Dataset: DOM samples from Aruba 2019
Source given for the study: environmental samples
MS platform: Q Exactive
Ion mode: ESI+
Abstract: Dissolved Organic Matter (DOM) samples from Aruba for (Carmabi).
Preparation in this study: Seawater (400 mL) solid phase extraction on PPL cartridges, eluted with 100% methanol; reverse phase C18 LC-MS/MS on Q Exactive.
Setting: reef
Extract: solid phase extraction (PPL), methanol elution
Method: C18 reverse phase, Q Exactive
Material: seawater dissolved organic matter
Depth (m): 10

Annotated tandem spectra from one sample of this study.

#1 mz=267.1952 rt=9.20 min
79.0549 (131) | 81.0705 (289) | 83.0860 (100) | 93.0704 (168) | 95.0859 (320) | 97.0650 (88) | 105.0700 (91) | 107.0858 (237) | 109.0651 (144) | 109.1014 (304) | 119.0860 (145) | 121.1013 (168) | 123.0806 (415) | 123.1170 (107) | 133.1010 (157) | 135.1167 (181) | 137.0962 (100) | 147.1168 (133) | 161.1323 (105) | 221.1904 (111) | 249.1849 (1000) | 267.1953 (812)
Peaks explained: 249.1849 C16H25O2+, 123.0806 C8H11O+, 95.0859 C7H11+. Ion C16H27O3+, likely [M+H]+ of C16H26O3; structure open.
Structure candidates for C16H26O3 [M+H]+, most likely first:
  9-(5-propylfuran-2-yl)nonanoic acid, CCCc1ccc(CCCCCCCCC(=O)O)o1: 0.24
  5-Butyl-2-furanoctanoic acid, CCCCc1ccc(CCCCCCCC(=O)O)o1: 0.13
  none of these: 0.63

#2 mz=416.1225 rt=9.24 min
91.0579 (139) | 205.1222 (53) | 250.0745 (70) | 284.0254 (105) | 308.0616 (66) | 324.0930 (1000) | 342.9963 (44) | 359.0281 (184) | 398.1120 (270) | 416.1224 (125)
Unknown.

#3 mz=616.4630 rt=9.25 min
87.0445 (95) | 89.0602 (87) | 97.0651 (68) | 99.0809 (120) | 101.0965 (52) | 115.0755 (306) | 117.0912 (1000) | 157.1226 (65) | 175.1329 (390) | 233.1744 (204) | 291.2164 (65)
Fragments: 233.1744 C12H25O4+, 175.1329 C9H19O3+, 117.0912 C6H13O2+, 115.0755 C6H11O2+. [M+NH4]+ of C30H62O11: PPG (10), CC(O)COC(C)COC(C)COC(C)COC(C)COC(C)COC(C)COC(C)COC(C)COC(C)CO, or an isomer much like it.
Structure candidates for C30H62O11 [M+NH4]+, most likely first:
  PPG (10), CC(O)COC(C)COC(C)COC(C)COC(C)COC(C)COC(C)COC(C)COC(C)COC(C)CO: 0.48
  CC(O)COC(C)COC(C)COC(C)COC(C)COCC(C)OCC(C)OCC(C)OCC(C)OCC(C)O: 0.10
  none of these: 0.42

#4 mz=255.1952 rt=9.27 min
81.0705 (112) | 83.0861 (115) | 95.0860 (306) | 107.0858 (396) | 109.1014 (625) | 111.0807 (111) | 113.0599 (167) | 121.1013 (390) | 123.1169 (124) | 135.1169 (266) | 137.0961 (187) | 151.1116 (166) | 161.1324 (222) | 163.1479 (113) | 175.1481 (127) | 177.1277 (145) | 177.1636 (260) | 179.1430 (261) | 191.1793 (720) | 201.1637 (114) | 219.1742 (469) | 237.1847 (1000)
Main product ions: 237.1847 C15H25O2+, 219.1742 C15H23O+, 191.1793 C14H23+, 121.1013 C9H13+, 109.1014 C8H13+, 107.0858 C8H11+. Ion formula C15H27O3+; adduct and structure open.

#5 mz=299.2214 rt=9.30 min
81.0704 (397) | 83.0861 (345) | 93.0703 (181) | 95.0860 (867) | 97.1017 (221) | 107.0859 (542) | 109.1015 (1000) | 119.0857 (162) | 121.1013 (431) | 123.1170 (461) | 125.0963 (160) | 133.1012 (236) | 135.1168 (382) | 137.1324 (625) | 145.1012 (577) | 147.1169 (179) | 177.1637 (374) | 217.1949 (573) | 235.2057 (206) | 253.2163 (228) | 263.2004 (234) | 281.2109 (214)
Fragment formulas: 145.1012 C11H13+, 137.1324 C10H17+, 109.1015 C8H13+, 95.0860 C7H11+. Ion C17H31O4+, likely [M+H]+ of C17H30O4; structure open.

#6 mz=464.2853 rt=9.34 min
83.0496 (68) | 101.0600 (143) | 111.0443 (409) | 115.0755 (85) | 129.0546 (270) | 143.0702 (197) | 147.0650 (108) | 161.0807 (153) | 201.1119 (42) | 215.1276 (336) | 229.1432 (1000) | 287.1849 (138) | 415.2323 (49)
Main product ions: 229.1432 C12H21O4+, 111.0443 C6H7O2+. Ion C22H42NO9+, likely [M+NH4]+ of C22H38O9; structure open.

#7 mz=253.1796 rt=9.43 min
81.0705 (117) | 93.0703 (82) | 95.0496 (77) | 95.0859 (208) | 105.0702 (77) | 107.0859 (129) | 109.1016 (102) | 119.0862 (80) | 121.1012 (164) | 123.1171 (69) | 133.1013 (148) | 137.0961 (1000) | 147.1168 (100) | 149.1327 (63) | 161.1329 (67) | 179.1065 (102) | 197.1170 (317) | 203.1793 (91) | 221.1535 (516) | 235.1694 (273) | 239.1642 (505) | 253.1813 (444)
Assigned ions: 221.1535 C14H21O2+, 137.0961 C9H13O+. Ion formula C15H25O3+; adduct and structure open.

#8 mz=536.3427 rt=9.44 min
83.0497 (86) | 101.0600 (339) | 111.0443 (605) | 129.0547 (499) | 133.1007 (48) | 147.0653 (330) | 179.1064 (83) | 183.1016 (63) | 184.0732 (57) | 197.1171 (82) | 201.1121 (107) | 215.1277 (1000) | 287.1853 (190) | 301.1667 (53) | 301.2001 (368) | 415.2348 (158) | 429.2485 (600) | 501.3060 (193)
Fragment formulas: 215.1277 C11H19O4+, 129.0547 C6H9O3+, 111.0443 C6H7O2+, 101.0600 C5H9O2+. Ion C26H50NO10+, likely [M+NH4]+ of C26H46O10; structure open.

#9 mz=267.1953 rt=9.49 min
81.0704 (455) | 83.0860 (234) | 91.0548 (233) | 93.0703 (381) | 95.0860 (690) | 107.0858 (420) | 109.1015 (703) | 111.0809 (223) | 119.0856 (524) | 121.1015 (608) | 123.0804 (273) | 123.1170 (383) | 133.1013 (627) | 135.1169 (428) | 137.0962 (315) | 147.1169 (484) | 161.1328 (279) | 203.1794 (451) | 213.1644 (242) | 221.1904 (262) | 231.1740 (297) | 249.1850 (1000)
Fragment formulas: 249.1850 C16H25O2+, 109.1015 C8H13+. Ion formula C16H27O3+; adduct and structure open.

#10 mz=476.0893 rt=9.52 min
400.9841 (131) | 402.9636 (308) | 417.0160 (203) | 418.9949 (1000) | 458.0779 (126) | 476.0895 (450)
Unassigned.

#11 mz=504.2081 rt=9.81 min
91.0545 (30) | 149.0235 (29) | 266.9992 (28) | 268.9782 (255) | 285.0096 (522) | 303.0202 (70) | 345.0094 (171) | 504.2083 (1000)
Not annotated.

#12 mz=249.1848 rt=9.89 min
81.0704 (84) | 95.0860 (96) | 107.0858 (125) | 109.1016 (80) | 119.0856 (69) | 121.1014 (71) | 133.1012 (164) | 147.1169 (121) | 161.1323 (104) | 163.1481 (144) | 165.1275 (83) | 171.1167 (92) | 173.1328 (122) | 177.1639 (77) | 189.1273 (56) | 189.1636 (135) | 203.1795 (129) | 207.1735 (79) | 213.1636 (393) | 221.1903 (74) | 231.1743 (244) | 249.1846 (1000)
Assigned ions: 231.1743 C16H23O+, 213.1636 C16H21+, 203.1795 C15H23+, 189.1636 C14H21+, 163.1481 C12H19+, 133.1012 C10H13+. Ion formula C16H25O2+; adduct and structure open.

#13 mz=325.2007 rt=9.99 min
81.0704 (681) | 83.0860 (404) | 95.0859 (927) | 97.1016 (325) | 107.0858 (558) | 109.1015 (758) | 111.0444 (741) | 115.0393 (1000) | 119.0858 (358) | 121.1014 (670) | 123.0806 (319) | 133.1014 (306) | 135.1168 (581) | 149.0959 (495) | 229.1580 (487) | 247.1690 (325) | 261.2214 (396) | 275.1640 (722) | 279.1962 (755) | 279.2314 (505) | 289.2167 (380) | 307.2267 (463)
Main product ions: 279.1962 C17H27O3+, 115.0393 C5H7O3+, 109.1015 C8H13+, 95.0859 C7H11+. Ion formula C18H29O5+; adduct and structure open.

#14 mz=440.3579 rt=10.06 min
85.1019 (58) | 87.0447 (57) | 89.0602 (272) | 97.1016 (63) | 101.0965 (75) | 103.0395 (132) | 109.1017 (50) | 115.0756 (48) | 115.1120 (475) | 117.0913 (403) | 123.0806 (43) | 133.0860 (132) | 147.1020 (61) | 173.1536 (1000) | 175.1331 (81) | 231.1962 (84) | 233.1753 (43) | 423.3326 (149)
Assigned ions: 423.3326 C22H47O7+, 173.1536 C10H21O2+, 117.0913 C6H13O2+, 115.1120 C7H15O+, 103.0395 C4H7O3+, 89.0602 C4H9O2+. Ion C22H50NO7+, likely [M+NH4]+ of C22H46O7; structure open. Class: Organooxygen compounds.
Structure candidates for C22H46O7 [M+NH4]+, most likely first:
  CCCCOCC(C)OCC(C)OCC(C)OCC(C)OCC(C)OCC(C)O: 0.24
  CCCCOC(C)COC(C)COC(C)COC(C)COC(C)COC(C)CO: 0.07
  none of these: 0.69

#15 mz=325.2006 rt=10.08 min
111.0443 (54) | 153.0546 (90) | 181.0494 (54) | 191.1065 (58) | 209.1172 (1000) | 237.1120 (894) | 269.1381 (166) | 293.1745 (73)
Main product ions: 269.1381 C14H21O5+, 237.1120 C13H17O4+, 209.1172 C12H17O3+, 153.0546 C8H9O3+. Tentative composition C18H29O5+.

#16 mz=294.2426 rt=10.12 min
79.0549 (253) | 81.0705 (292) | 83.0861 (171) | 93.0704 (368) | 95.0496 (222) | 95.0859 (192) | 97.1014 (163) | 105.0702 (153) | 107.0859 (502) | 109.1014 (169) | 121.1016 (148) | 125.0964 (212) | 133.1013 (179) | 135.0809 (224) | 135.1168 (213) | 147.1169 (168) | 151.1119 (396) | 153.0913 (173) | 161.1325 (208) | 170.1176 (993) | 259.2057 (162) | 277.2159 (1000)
Peaks explained: 277.2159 C18H29O2+, 170.1176 C9H16NO2+. Ion formula C18H32NO2+; adduct and structure open.

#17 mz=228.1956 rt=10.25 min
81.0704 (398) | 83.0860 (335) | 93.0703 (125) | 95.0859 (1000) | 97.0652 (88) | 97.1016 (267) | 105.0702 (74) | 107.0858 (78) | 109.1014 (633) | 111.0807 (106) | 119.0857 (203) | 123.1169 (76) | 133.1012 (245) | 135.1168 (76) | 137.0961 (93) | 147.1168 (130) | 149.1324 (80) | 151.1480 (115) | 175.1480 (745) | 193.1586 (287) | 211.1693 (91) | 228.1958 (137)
Main product ions: 193.1586 C13H21O+, 175.1480 C13H19+, 109.1014 C8H13+, 95.0859 C7H11+, 83.0860 C6H11+, 81.0704 C6H9+. Ion formula C13H26NO2+; adduct and structure open.

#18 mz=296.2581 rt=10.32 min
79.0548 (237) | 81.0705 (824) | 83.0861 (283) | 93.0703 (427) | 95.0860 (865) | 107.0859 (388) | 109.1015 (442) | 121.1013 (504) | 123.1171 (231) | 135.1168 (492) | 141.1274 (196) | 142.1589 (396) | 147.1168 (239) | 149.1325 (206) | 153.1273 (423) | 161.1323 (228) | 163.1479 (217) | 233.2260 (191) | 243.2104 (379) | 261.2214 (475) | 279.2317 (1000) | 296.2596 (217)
Fragments: 279.2317 C18H31O2+, 95.0860 C7H11+, 81.0705 C6H9+. Ion formula C18H34NO2+; adduct and structure open.

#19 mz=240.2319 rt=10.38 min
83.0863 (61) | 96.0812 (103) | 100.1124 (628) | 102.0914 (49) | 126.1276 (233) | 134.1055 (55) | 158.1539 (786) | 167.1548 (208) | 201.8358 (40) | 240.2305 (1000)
No annotation.

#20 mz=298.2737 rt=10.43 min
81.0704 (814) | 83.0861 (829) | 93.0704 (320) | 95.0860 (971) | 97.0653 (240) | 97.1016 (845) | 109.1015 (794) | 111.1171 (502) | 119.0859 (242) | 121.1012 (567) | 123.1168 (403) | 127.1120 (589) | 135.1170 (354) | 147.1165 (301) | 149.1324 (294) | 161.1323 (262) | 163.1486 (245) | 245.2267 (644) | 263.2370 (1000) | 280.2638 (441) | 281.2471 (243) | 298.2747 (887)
Fragment formulas: 263.2370 C18H31O+, 109.1015 C8H13+, 97.1016 C7H13+, 95.0860 C7H11+, 83.0861 C6H11+, 81.0704 C6H9+. Ion formula C18H36NO2+; adduct and structure open. Class: Fatty Acyls.

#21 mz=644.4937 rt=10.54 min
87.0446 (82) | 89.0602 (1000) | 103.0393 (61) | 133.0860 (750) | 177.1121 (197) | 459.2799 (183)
Main product ions: 133.0860 C6H13O3+, 89.0602 C4H9O2+. Level 3: related to the [M+NH4]+ ion of Polidocanol, CCCCCCCCCCCCOCCOCCOCCOCCOCCOCCOCCOCCOCCO, with +C2H4O (+44.0262 Da). That gives C32H66O11 ([M+NH4]+). The scaffold is a hypothesis.

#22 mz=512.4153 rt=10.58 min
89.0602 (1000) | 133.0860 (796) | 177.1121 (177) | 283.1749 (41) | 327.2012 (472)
Peaks explained: 133.0860 C6H13O3+, 89.0602 C4H9O2+. Ion C26H58NO8+, likely [M+NH4]+ of C26H54O8; structure open.
Structure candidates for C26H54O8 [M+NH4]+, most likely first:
  Dodecylheptaglycol, CCCCCCCCCCCCOCCOCCOCCOCCOCCOCCOCCO: 0.30
  CCCCCCCCCCC(C)OCCOCCOCCOCCOCCOCCOCCO (in silico): 0.05
  none of these: 0.65

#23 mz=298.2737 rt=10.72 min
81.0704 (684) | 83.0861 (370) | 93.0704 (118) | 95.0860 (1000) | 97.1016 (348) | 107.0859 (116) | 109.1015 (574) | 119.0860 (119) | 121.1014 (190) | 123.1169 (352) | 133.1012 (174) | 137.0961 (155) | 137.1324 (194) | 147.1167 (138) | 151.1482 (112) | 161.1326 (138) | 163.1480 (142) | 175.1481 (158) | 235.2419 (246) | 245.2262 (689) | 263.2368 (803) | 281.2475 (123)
Peaks explained: 263.2368 C18H31O+, 245.2262 C18H29+, 109.1015 C8H13+, 95.0860 C7H11+, 83.0861 C6H11+, 81.0704 C6H9+. Ion formula C18H36NO2+; adduct and structure open. Class: Fatty Acyls.

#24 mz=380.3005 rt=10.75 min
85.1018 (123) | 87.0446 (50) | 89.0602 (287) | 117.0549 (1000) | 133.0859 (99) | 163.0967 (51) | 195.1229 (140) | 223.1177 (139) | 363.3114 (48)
Main product ions: 223.1177 C9H19O6+, 195.1229 C8H19O5+, 133.0859 C6H13O3+, 117.0549 C5H9O3+, 89.0602 C4H9O2+, 85.1018 C6H13+. Ion C19H42NO6+, likely [M+NH4]+ of C19H38O6; structure open.
Structure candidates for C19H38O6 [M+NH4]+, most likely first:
  methyl 2-[2-[2-(2-decoxyethoxy)ethoxy]ethoxy]acetate, CCCCCCCCCCOCCOCCOCCOCC(=O)OC: 0.46
  none of these: 0.54

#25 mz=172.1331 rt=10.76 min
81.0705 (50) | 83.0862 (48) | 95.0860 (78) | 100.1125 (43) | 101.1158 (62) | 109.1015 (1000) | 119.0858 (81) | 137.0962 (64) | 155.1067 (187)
Fragment formulas: 155.1067 C9H15O2+, 119.0858 C9H11+, 109.1015 C8H13+, 95.0860 C7H11+. Ion C9H18NO2+, likely [M+NH4]+ of C9H14O2; structure open.
